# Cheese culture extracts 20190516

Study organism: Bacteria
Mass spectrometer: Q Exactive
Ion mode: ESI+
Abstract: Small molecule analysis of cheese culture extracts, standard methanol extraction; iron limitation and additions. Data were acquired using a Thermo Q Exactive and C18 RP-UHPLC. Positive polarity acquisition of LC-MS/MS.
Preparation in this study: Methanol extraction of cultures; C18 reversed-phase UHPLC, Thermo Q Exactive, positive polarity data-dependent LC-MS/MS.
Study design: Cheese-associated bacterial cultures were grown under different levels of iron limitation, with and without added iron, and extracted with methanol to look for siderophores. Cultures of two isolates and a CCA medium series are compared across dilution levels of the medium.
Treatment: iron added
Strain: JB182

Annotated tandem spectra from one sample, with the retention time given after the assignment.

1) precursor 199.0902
{"peaks": [[56.0500, 2], [70.0654, 3], [71.0495, 25, "C4H7O+"], [74.0968, 4], [86.0600, 3], [96.0809, 6, "C6H10N+"], [99.0918, 19, "C5H11N2+"], [101.0598, 6], [102.0550, 4], [107.0731, 9], [111.0554, 2], [122.0601, 5, "C7H8NO+"], [123.0682, 4], [128.1073, 2], [129.0661, 18], [134.0599, 1], [135.0684, 6], [136.0759, 1], [139.0577, 3], [139.0865, 5, "C7H11N2O+"], [139.1232, 3], [151.0867, 4], [152.0946, 3], [153.1023, 2], [153.1388, 3], [154.0687, 11, "C8H12NS+"], [156.0479, 2], [156.1028, 7], [167.0401, 5], [167.0818, 3], [167.1181, 15, "C9H15N2O+"], [170.0637, 62, "C8H12NOS+"], [172.0971, 5], [181.1337, 3], [182.0637, 100, "C9H12NOS+"], [199.0907, 58, "C9H15N2OS+ precursor"]]}
2) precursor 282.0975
{"peaks": [[56.0500, 2], [70.0655, 2], [82.0653, 2], [128.0707, 6, "C6H10NO2+"], [145.0656, 2], [146.0967, 1], [150.0777, 14], [172.0759, 1], [173.0597, 2], [174.0915, 2], [175.0388, 2], [175.0759, 2], [190.0863, 13, "C11H12NO2+"], [191.0343, 3], [191.0709, 2], [193.0497, 1], [201.0549, 1], [202.0860, 1], [208.0977, 3], [209.0451, 2], [218.0816, 36, "C12H12NO3+"], [219.0651, 4, "C12H11O4+"], [220.0968, 8, "C12H14NO3+"], [221.0813, 11, "C12H13O4+"], [236.0560, 2], [236.0925, 7, "C12H14NO4+"], [237.0399, 8, "C11H9O6+"], [238.1080, 4, "C12H16NO4+"], [246.0767, 14, "C13H12NO4+"], [247.0603, 2], [254.1026, 2], [264.0871, 94, "C13H14NO5+"], [265.0710, 89, "C13H13O6+"], [282.0976, 100, "C13H16NO6+ precursor"]]}
3) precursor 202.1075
{"peaks": [[57.0705, 6, "C4H9+"], [58.0656, 4, "C3H8N+"], [62.0606, 19, "C2H8NO+"], [69.0703, 9, "C5H9+"], [70.0291, 4, "C3H4NO+"], [72.0448, 11, "C3H6NO+"], [73.0288, 8, "C3H5O2+"], [84.0811, 5, "C5H10N+"], [84.9599, 13], [85.0648, 9, "C5H9O+"], [86.0967, 12, "C5H12N+"], [87.0806, 4, "C5H11O+"], [87.1000, 6], [90.0551, 5, "C3H8NO2+"], [95.0493, 7, "C6H7O+"], [98.0239, 12, "C4H4NO2+"], [100.0394, 10, "C4H6NO2+"], [102.0914, 59, "C5H12NO+"], [102.9705, 3], [103.0756, 3, "C5H11O2+"], [113.0599, 3, "C6H9O2+"], [116.0344, 32, "C4H6NO3+"], [120.9810, 3], [123.1168, 3], [124.0758, 24, "C7H10NO+"], [124.1119, 3, "C8H14N+"], [141.1391, 13], [142.0865, 66, "C7H12NO2+"], [156.1020, 3, "C8H14NO2+"], [160.0969, 11, "C7H14NO3+"], [166.0866, 4, "C9H12NO2+"], [174.0435, 8], [174.1127, 3, "C8H16NO3+"], [174.1319, 8], [184.0969, 33, "C9H14NO3+"], [202.1078, 100, "C9H16NO4+ precursor"]]}
4) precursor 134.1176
{"peaks": [[58.0656, 1], [70.0655, 1], [86.0966, 90, "C5H12N+"], [98.0965, 23, "C6H12N+"], [116.1071, 11, "C6H14NO+"], [117.1149, 3], [134.1177, 100, "C6H16NO2+ precursor"]]}
5) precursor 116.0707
{"peaks": [[55.0185, 2], [55.0548, 9, "C4H7+"], [56.0500, 2], [56.9654, 14], [70.0655, 100, "C4H8N+"], [71.0495, 11, "C4H7O+"], [71.0688, 5], [72.0811, 5, "C4H10N+"], [72.9375, 2], [74.9314, 2], [74.9379, 2], [81.0702, 2], [88.0758, 6, "C4H10NO+"], [90.9477, 2], [92.9482, 2], [98.0602, 14, "C5H8NO+"], [98.0965, 21], [116.0708, 65, "C5H10NO2+ precursor"]]}
6) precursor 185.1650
{"peaks": [[56.9653, 1], [57.0703, 1], [58.0657, 16, "C3H8N+"], [81.0701, 3, "C6H9+"], [82.0653, 1], [83.0494, 2], [84.0810, 3, "C5H10N+"], [84.9598, 1], [86.0966, 1], [94.0652, 2], [95.0491, 1], [99.0918, 1], [112.0758, 59, "C6H10NO+"], [123.1169, 44, "C9H15+"], [125.1075, 5, "C7H13N2+"], [140.1432, 1], [153.1024, 20], [167.1177, 1], [168.1385, 15, "C10H18NO+"], [185.1651, 100, "C10H21N2O+ precursor"]]}
7) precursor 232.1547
{"peaks": [[60.0813, 9, "C3H10N+"], [85.0286, 100, "C4H5O2+"], [144.1021, 2], [173.0812, 19, "C8H13O4+"], [232.1547, 37, "C11H22NO4+ precursor"]]}
8) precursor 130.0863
{"peaks": [[56.9653, 4], [70.0655, 100, "C4H8N+"], [82.0653, 2], [83.0732, 2], [84.0446, 2], [84.0810, 39, "C5H10N+"], [85.0843, 3], [88.9527, 6], [106.9633, 2], [124.9738, 1], [130.0864, 49, "C6H12NO2+ precursor"]]}
9) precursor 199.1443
{"peaks": [[58.0656, 1], [70.0655, 3, "C4H8N+"], [71.0495, 32, "C4H7O+"], [72.0814, 1], [73.0650, 2, "C4H9O+"], [74.0970, 1, "C4H12N+"], [82.0655, 2, "C5H8N+"], [84.0808, 1, "C5H10N+"], [86.0236, 1], [86.0603, 3, "C4H8NO+"], [86.0965, 2, "C5H12N+"], [96.0809, 5, "C6H10N+"], [98.0965, 1], [99.0555, 1, "C4H7N2O+"], [99.0918, 29, "C5H11N2+"], [100.0758, 1], [101.0599, 6, "C5H9O2+"], [102.0550, 5, "C4H8NO2+"], [111.0552, 2, "C5H7N2O+"], [114.0918, 1], [124.0758, 2, "C7H10NO+"], [128.1071, 2, "C7H14NO+"], [129.0660, 21, "C5H9N2O2+"], [139.0867, 6, "C7H11N2O+"], [139.1231, 2, "C8H15N2+"], [140.0708, 1], [153.0485, 1], [153.1389, 8, "C9H17N2+"], [155.1184, 2, "C8H15N2O+"], [156.1023, 7, "C8H14NO2+"], [167.0822, 4], [167.1182, 19, "C9H15N2O+"], [172.0970, 7], [181.0977, 2], [181.1338, 5, "C10H17N2O+"], [199.1443, 100, "C10H19N2O2+ precursor"]]}
10) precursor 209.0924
{"peaks": [[70.0655, 5, "C4H8N+"], [84.0810, 4, "C5H10N+"], [88.0757, 2], [110.0711, 2], [122.0603, 3, "C7H8NO+"], [125.0711, 5, "C6H9N2O+"], [136.0996, 2], [137.1075, 1], [140.0346, 1], [146.1177, 1], [147.1212, 2], [148.0758, 1], [149.0711, 1], [150.0552, 75, "C8H8NO2+"], [165.1389, 1], [181.0973, 1], [181.1340, 1], [191.0819, 5, "C10H11N2O2+"], [209.0924, 100, "C10H13N2O3+ precursor"]]}
11) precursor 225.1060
{"peaks": [[56.0501, 2], [84.0445, 1], [86.0965, 2], [120.0812, 1], [133.0889, 3], [134.0597, 1], [148.0760, 2], [148.1119, 1], [149.0841, 11, "C9H11NO+•"], [149.1073, 4, "C9H13N2+"], [161.0836, 4], [165.1020, 1], [170.0646, 2], [177.1025, 15, "C10H13N2O+"], [178.1104, 36, "C10H14N2O+•"], [179.1190, 2], [180.0845, 8, "C10H14NS+"], [182.0637, 4, "C9H12NOS+"], [193.0560, 9, "C10H11NOS+•"], [193.0797, 21, "C10H13N2S+"], [196.0794, 74, "C10H14NOS+"], [197.1293, 1], [198.8978, 1], [208.0796, 57, "C11H14NOS+"], [225.1061, 100, "C11H17N2OS+ precursor"]]}
12) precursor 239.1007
{"peaks": [[70.0655, 14, "C4H8N+"], [84.0811, 8, "C5H10N+"], [90.0552, 2, "C3H8NO2+"], [96.0808, 3, "C6H10N+"], [110.0715, 10], [111.9618, 2], [116.0707, 4, "C5H10NO2+"], [123.1173, 4, "C9H15+"], [136.0760, 4, "C8H10NO+"], [162.0562, 2, "C9H8NO2+"], [164.0686, 26, "C7H11NNaO2+"], [165.0558, 2, "C9H9O3+"], [166.0871, 2, "C9H12NO2+"], [182.0828, 2], [207.0747, 5, "C8H12N2NaO3+"], [211.1181, 2], [221.0905, 6, "C9H14N2NaO3+"], [239.1015, 100, "C9H16N2NaO4+ precursor"]]}
13) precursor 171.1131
{"peaks": [[55.0548, 2], [56.0500, 1], [57.0341, 2], [58.0657, 40, "C3H8N+"], [70.0655, 12, "C4H8N+"], [72.0448, 3], [72.0813, 2], [73.0286, 1], [74.0604, 100, "C3H8NO+"], [79.0547, 1], [82.0652, 1], [86.0966, 6, "C5H12N+"], [89.0709, 3], [96.0809, 6, "C6H10N+"], [101.1076, 2], [102.0551, 4], [113.1074, 4], [114.0913, 5, "C6H12NO+"], [127.9887, 1], [139.0865, 2], [143.1181, 8, "C7H15N2O+"], [148.0185, 1], [153.1387, 5], [154.1227, 8], [171.1130, 21, "C8H15N2O2+ precursor"]]}
14) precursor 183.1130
{"peaks": [[55.0548, 2, "C4H7+"], [57.0341, 1], [58.0657, 1], [59.0496, 3, "C3H7O+"], [70.0655, 4, "C4H8N+"], [71.0492, 1], [72.9375, 1], [81.0705, 1], [82.0654, 11, "C5H8N+"], [84.0809, 2], [84.9601, 1], [86.0970, 1], [96.0811, 1], [99.0920, 3, "C5H11N2+"], [100.0758, 8, "C5H10NO+"], [101.0598, 4, "C5H9O2+"], [109.0645, 1], [113.0709, 1], [113.9638, 10], [114.0913, 6, "C6H12NO+"], [123.0918, 14, "C7H11N2+"], [125.0711, 9, "C6H9N2O+"], [127.1225, 1], [131.9745, 9], [137.0709, 1], [138.1282, 1], [141.9593, 1], [147.0146, 1], [151.0874, 2, "C8H11N2O+"], [153.1023, 2, "C8H13N2O+"], [155.1181, 45, "C8H15N2O+"], [155.9757, 1], [159.9695, 4], [165.1027, 3, "C9H13N2O+"], [166.0870, 1], [183.1131, 100, "C9H15N2O2+ precursor"]]}
15) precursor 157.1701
{"peaks": [[55.0547, 1, "C4H7+"], [58.0657, 76, "C3H8N+"], [59.0690, 3], [83.0858, 1, "C6H11+"], [84.0810, 4, "C5H10N+ tetrahydropyridinium (piperidine type)"], [86.0966, 4], [101.0710, 3], [111.0555, 8], [140.1435, 89, "C9H18N+"], [157.1702, 100, "C9H21N2+ precursor"]]}
16) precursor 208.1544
{"peaks": [[55.0547, 1], [56.0500, 1], [58.0657, 2, "C3H8N+"], [59.0497, 6, "C3H7O+"], [68.0499, 1], [69.0703, 1], [70.0655, 16, "C4H8N+"], [72.0812, 1], [74.0604, 5, "C3H8NO+"], [79.0544, 1], [81.0576, 1], [84.0810, 2, "C5H10N+"], [86.0967, 2, "C5H12N+"], [88.0759, 9, "C4H10NO+"], [94.0651, 1], [96.0809, 5, "C6H10N+"], [110.0709, 1], [114.0915, 2, "C6H12NO+"], [115.0992, 1], [129.1025, 1], [132.1021, 7, "C6H14NO2+"], [144.0654, 1], [146.1178, 43, "C7H16NO2+"], [150.0533, 1], [150.1127, 10, "C6H16NO3+"], [151.0869, 1], [190.1449, 1], [191.1181, 2], [202.9351, 1], [208.1549, 100, "C9H22NO4+ precursor"]]}

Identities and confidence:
1 (199.0902): C9H15N2OS+; most likely C9H14N2OS as [M+H]+. No structure assigned. Elutes at 0.7 min.
2 (282.0975): Ion formula C13H16NO6+; adduct and structure open. Elutes at 0.4 min.
3 (202.1075): Ion formula C9H16NO4+; adduct and structure open. Elutes at 0.5 min.
4 (134.1176): C6H16NO2+; most likely C6H15NO2 as [M+H]+. No structure assigned. Likely class: Organonitrogen compounds. Elutes at 0.3 min.
Chance of each structure for C6H15NO2 [M+H]+: Diisopropanolamine, CC(O)CNCC(C)O (9%); 2-(propylamino)propane-1,1-diol, CCCNC(C)C(O)O (3%); other (88%)
5 (116.0707): Ion formula C5H10NO2+; adduct and structure open. Possibly formed in the source. Elutes at 0.4 min.
6 (185.1650): Ion formula C10H21N2O+; adduct and structure open. Elutes at 0.3 min.
7 (232.1547): Ion formula C11H22NO4+; adduct and structure open. Likely class: Fatty Acyls. Elutes at 0.6 min.
8 (130.0863): Ion formula C6H12NO2+; adduct and structure open. Likely class: Carboxylic acids and derivatives. Elutes at 0.3 min.
9 (199.1443): Ion formula C10H19N2O2+; adduct and structure open. Elutes at 0.6 min.
10 (209.0924): C10H13N2O3+; most likely C10H12N2O3 as [M+H]+. No structure assigned. Elutes at 0.4 min.
11 (225.1060): C11H17N2OS+; most likely C11H16N2OS as [M+H]+. No structure assigned. Elutes at 0.9 min.
12 (239.1007): Ion formula C9H16N2NaO4+; adduct and structure open. This ion alone may not settle the call. Elutes at 0.6 min.
13 (171.1131): Ion formula C8H15N2O2+; adduct and structure open. Elutes at 0.6 min.
14 (183.1130): Ion formula C9H15N2O2+; adduct and structure open. Elutes at 0.7 min.
15 (157.1701): 4-Amino-2,2,6,6-tetramethylpyridine, C9H20N2, [M+H]+, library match (level 2). SMILES CC1(C)CC(N)CC(C)(C)N1. Compound class: Organoheterocyclic compounds > Piperidines. Elutes at 0.3 min.
16 (208.1544): Ion formula C9H22NO4+; adduct and structure open. Elutes at 0.4 min.
